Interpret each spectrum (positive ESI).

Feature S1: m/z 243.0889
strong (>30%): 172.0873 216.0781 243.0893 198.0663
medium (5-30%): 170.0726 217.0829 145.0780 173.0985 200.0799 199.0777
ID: Putatively lumichrome (C12H10N4O2, [M+H]+): Cc1cc2nc3[nH]c(=O)[nH]c(=O)c3nc2cc1C Stereochemistry is not determined. Compound class: Organoheterocyclic compounds > Pteridines and derivatives. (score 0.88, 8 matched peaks). tR 3.4 min.
Fragment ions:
243.0893 = C12H11N4O2+ (precursor)
216.0781 = C11H10N3O2+ (HCN lost)
200.0799 = C11H10N3O+ (HNCO lost)
198.0663 = C11H8N3O+ (CH3NO lost)
172.0873 = C10H10N3+ (C2HNO2 lost)

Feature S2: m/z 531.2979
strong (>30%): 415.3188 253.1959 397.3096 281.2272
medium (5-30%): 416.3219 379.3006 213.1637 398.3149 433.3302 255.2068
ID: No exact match. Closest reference: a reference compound, CC(CCCC(C)(O)COS(=O)(=O)O)C1CCC2C3C(O)CC4CC(O)CCC4(C)C3CC(O)C12C ([M+H-H2O]+ 515.3037), shifted by +15.9949 (+O). Ion formula C27H47O8S+. Suggests an extra oxygen (hydroxylated or oxidized form). Treat the relationship as a lead only. tR 4.3 min.
Fragment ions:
433.3302 = C27H45O4+ (H2O4S lost)
397.3096 = C24H45O2S+
379.3006 = C24H43OS+
213.1637 = C16H21+

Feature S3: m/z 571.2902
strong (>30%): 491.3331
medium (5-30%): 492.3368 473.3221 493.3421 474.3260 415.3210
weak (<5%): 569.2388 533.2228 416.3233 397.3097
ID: Likely formula C27H48O9S ([M+Na]+, ion C27H48NaO9S+). Likely class: Steroids and steroid derivatives. tR 4.4 min.
Structure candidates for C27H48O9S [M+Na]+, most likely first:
5beta-scymnol sulfate, CC(CCC(O)C(CO)COS(=O)(=O)O)C1CCC2C3C(O)CC4CC(O)CCC4(C)C3CC(O)C12C (30%)
other (70%)
Fragment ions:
491.3331 = C27H48NaO6+ (SO3 lost)
473.3221 = C27H46NaO5+ (H2O4S lost)

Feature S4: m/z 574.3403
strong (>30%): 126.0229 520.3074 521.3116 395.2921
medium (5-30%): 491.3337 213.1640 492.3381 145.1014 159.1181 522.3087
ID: Likely formula C29H51NO8S ([M+H]+, ion C29H52NO8S+). tR 4.5 min.
Fragment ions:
522.3087 = C25H48NO8S+ (C4H4 lost)
520.3074 = C29H46NO5S+ (3 H2O lost)
492.3381 = C25H50NO6S+ (C4H2O2 lost)
491.3337 = C29H47O6+ (H5NO2S lost)
395.2921 = C27H39O2+
213.1640 = C16H21+
159.1181 = C12H15+
145.1014 = C11H13+
126.0229 = C2H8NO3S+

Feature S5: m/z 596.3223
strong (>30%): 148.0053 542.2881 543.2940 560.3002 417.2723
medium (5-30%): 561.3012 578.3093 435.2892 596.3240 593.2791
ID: Likely formula C29H51NO8S ([M+Na]+, ion C29H51NNaO8S+). Likely class: Steroids and steroid derivatives. tR 4.5 min.
Fragment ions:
596.3240 = C29H51NNaO8S+ (precursor)
578.3093 = C29H49NNaO7S+ (H2O lost)
148.0053 = C4H6NO3S+

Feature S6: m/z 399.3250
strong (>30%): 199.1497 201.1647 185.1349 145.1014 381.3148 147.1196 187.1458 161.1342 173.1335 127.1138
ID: The ion is C27H43O2+. Likely class: Steroids and steroid derivatives. tR 4.6 min.
Fragment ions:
381.3148 = C27H41O+ (H2O lost)
201.1647 = C15H21+
199.1497 = C15H19+
173.1335 = C13H17+
145.1014 = C11H13+

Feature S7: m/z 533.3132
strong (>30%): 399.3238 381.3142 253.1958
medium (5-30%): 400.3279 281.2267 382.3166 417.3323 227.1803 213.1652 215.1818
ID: C27H48O8S, [M+H]+, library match (level 2). SMILES CC(CCCC(C)(O)COS(=O)(=O)O)C1CCC2C3C(O)CC4CC(O)CCC4(C)C3CC(O)C12C. Compound class: Lipids and lipid-like molecules / Steroids and steroid derivatives. tR 4.8 min.
Fragment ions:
381.3142 = C24H45OS+
215.1818 = C13H27S+

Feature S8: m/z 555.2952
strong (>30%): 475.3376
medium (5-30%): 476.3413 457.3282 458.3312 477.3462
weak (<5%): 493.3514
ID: Likely formula C27H48O8S ([M+Na]+, ion C27H48NaO8S+). tR 4.8 min.
Fragment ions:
475.3376 = C27H48NaO5+ (SO3 lost)
457.3282 = C27H46NaO4+ (H2O4S lost)

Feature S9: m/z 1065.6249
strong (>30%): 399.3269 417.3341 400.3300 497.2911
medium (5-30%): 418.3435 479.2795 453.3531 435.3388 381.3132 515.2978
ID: The ion is C54H97O16S2+. Likely class: Steroids and steroid derivatives. tR 4.8 min.
Structure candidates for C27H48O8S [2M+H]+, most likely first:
5b-Cyprinol sulfate, CC(CCCC(CO)COS(=O)(=O)O)C1CCC2C3C(O)CC4CC(O)CCC4(C)C3CC(O)C12C (24%)
CC(CCCC(CO)COS(=O)(=O)O)C1CCC2C3C(O)CC4CC(O)CCC4(C)C3C(O)CC12C (7%)
CC(CCCC(C)(O)COS(=O)(=O)O)C1CCC2C3C(O)CC4CC(O)CCC4(C)C3CC(O)C12C (3%)
other (66%)
Fragment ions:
417.3341 = C27H45O3+
381.3132 = C27H41O+

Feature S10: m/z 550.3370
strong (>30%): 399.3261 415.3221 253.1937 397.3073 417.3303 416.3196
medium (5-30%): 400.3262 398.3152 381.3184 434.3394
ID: The ion is C27H52NO8S+. Likely class: Steroids and steroid derivatives. tR 4.8 min.
Fragment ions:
416.3196 = C23H46NO3S+
415.3221 = C24H47O3S+
400.3262 = C23H46NO2S+
399.3261 = C24H47O2S+
381.3184 = C24H45OS+
253.1937 = C19H25+

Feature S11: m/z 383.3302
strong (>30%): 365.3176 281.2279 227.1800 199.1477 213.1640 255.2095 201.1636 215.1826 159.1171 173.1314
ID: The ion is C27H43O+. Likely class: Steroids and steroid derivatives. tR 5.4 min.
Fragment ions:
365.3176 = C27H41+ (H2O lost)
281.2279 = C21H29+
255.2095 = C19H27+
227.1800 = C17H23+
213.1640 = C16H21+
201.1636 = C15H21+
199.1477 = C15H19+
173.1314 = C13H17+
159.1171 = C12H15+

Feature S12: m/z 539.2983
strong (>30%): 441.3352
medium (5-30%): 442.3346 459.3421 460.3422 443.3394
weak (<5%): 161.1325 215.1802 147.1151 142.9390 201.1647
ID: Likely formula C27H48O7S ([M+Na]+, ion C27H48NaO7S+). Likely class: Steroids and steroid derivatives. tR 5.5 min.
Fragment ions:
459.3421 = C27H48NaO4+ (SO3 lost)
441.3352 = C27H46NaO3+ (H2O4S lost)
161.1325 = C12H17+

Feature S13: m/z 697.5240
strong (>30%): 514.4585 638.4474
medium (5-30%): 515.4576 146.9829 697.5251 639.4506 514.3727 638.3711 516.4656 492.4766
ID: Likely formula C37H75N2O6P ([M+Na]+, ion C37H75N2NaO6P+). tR 7.9 min.
Fragment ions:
697.5251 = C37H75N2NaO6P+ (precursor)
638.4474 = C34H66NNaO6P+ (C3H9N lost)

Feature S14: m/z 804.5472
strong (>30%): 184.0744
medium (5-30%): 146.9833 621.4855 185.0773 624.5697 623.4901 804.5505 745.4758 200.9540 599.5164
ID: Lipid PC 38:7 (C46H78NO8P, [M+H]+); chains and positions are not fixed. tR 8.3 min.
Fragment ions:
804.5505 = C46H79NO8P+ (precursor)
745.4758 = C43H70O8P+ (C3H9N lost)
624.5697 = C42H74NO2+
146.9833 = C4H4O4P+

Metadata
Source given for the study: animalia
Acquired on: maXis
Preparation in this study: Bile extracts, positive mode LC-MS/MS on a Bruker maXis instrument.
Method: positive mode LC-MS/MS, maXis
Material: bile
Title: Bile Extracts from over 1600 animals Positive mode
